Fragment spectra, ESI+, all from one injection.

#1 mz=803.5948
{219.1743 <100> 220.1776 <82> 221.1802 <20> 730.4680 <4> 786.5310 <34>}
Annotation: Unassigned. Retention 5.6 min.

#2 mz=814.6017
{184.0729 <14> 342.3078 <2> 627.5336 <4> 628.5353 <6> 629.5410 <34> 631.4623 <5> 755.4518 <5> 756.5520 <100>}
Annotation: No annotation. Retention 5.9 min.

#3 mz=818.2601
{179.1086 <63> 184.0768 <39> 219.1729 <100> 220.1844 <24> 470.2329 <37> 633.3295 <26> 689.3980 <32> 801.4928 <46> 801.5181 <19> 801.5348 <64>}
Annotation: No confident match or formula. Retention 5.5 min.

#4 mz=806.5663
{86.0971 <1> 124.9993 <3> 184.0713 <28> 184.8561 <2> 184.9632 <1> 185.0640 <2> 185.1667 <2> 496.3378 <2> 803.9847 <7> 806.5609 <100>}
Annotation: Not annotated. Retention 6.2 min.

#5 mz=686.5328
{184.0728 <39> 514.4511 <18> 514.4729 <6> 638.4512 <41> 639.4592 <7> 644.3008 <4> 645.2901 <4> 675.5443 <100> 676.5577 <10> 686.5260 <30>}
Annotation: No confident match or formula. Retention 5.2 min.

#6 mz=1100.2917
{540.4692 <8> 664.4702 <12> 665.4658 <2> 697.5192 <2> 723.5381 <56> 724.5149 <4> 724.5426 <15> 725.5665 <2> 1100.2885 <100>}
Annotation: No annotation. Retention 5.4 min.

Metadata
Organism: Homo sapiens
This injection: clinical group: Sudden Infant Death Syndrome; method: positive mode; material: postmortem serum
Data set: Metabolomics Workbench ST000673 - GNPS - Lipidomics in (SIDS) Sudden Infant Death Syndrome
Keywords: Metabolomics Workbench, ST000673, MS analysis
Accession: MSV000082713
